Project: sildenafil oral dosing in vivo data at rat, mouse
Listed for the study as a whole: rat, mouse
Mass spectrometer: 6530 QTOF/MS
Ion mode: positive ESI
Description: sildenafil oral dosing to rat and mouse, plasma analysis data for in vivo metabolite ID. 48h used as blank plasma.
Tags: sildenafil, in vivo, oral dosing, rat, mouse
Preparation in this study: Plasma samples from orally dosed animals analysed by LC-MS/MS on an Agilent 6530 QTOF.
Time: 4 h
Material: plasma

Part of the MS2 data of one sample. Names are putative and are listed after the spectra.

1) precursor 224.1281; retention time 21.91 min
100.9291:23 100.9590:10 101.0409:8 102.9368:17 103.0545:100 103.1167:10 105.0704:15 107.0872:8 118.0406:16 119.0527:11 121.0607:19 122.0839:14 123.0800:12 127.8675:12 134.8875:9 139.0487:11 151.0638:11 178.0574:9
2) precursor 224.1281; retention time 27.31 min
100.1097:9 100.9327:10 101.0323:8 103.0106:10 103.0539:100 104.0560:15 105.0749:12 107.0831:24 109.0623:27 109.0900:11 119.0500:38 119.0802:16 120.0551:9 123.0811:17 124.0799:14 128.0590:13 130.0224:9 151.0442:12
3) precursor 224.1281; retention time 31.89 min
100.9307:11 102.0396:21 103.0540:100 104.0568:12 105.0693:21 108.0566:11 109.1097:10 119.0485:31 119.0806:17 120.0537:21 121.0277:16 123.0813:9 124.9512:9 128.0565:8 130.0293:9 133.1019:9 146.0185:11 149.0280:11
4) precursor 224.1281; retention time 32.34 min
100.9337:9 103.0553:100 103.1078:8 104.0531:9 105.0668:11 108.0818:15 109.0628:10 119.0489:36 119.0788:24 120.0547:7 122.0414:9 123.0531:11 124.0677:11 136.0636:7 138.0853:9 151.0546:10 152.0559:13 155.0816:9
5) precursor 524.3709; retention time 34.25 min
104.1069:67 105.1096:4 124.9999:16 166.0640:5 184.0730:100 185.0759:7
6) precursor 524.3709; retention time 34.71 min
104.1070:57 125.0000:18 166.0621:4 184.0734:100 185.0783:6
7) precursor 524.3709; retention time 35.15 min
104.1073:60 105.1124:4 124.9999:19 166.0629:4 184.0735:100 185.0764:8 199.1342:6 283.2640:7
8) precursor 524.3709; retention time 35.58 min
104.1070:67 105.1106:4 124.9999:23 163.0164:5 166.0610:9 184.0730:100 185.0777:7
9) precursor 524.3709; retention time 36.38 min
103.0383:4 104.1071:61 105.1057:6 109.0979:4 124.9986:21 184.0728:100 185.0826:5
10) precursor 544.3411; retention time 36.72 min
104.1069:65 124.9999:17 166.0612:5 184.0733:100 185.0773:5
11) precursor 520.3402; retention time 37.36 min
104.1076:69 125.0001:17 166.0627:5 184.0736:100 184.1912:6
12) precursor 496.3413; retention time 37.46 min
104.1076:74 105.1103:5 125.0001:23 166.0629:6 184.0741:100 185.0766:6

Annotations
1 (224.1281): The ion is C12H18NO3+.
Assigned peaks: 103.0545 C8H7+; 105.0704 C8H9+; 118.0406 C8H6O+•; 151.0638 C8H9NO2+•
2 (224.1281): The ion is C12H18NO3+.
Assigned peaks: 103.0539 C8H7+; 119.0500 C8H7O+
3 (224.1281): The ion is C12H18NO3+.
Assigned peaks: 103.0540 C8H7+; 105.0693 C8H9+; 108.0566 C7H8O+•; 119.0485 C8H7O+; 121.0277 C7H5O2+; 133.1019 C10H13+ loss of C2H5NO3
4 (224.1281): The ion is C12H18NO3+.
Assigned peaks: 103.0553 C8H7+; 108.0818 C7H10N+; 119.0489 C8H7O+
5 (524.3709): LPC 18:0, C26H54NO7P, [M+H]+; lysophosphatidylcholine by its class-specific fragments. The spectrum gives chain length, not branching or attachment site.
Assigned peaks: 104.1069 C5H14NO+; 124.9999 C2H6O4P+; 184.0730 C5H15NO4P+
6 (524.3709): Lipid: LPC 18:0 (C26H54NO7P, [M+H]+). Branching and the place of the chain on the backbone are not determined.
Assigned peaks: 104.1070 C5H14NO+; 125.0000 C2H6O4P+; 166.0621 C5H13NO3P+; 184.0734 C5H15NO4P+
7 (524.3709): [M+H]+ of LPC 18:0, C26H54NO7P (rule-based lipid annotation).
Assigned peaks: 104.1073 C5H14NO+; 124.9999 C2H6O4P+; 166.0629 C5H13NO3P+; 184.0735 C5H15NO4P+; 199.1342 C11H19O3+; 283.2640 C18H35O2+
8 (524.3709): Fragments are those of a lysophosphatidylcholine. Mass fits LPC 18:0, C26H54NO7P, as [M+H]+.
Assigned peaks: 104.1070 C5H14NO+; 124.9999 C2H6O4P+; 163.0164 C5H8O4P+; 184.0730 C5H15NO4P+
9 (524.3709): lysophosphatidylcholine; LPC 18:0; C26H54NO7P; [M+H]+. Branching and the place of the chain on the backbone are not determined.
Assigned peaks: 103.0383 C4H7O3+; 104.1071 C5H14NO+; 124.9986 C2H6O4P+; 184.0728 C5H15NO4P+
10 (544.3411): [M+H]+ of LPC 20:4, C28H50NO7P (rule-based lipid annotation). The chain is known only by its carbons and double bonds.
Assigned peaks: 104.1069 C5H14NO+; 124.9999 C2H6O4P+; 184.0733 C5H15NO4P+
11 (520.3402): lysophosphatidylcholine; LPC 18:2; C26H50NO7P; [M+H]+.
Assigned peaks: 104.1076 C5H14NO+; 125.0001 C2H6O4P+; 166.0627 C5H13NO3P+; 184.0736 C5H15NO4P+
12 (496.3413): Fragments are those of a lysophosphatidylcholine. Mass fits LPC 16:0, C24H50NO7P, as [M+H]+.
Assigned peaks: 104.1076 C5H14NO+; 125.0001 C2H6O4P+; 166.0629 C5H13NO3P+; 184.0741 C5H15NO4P+
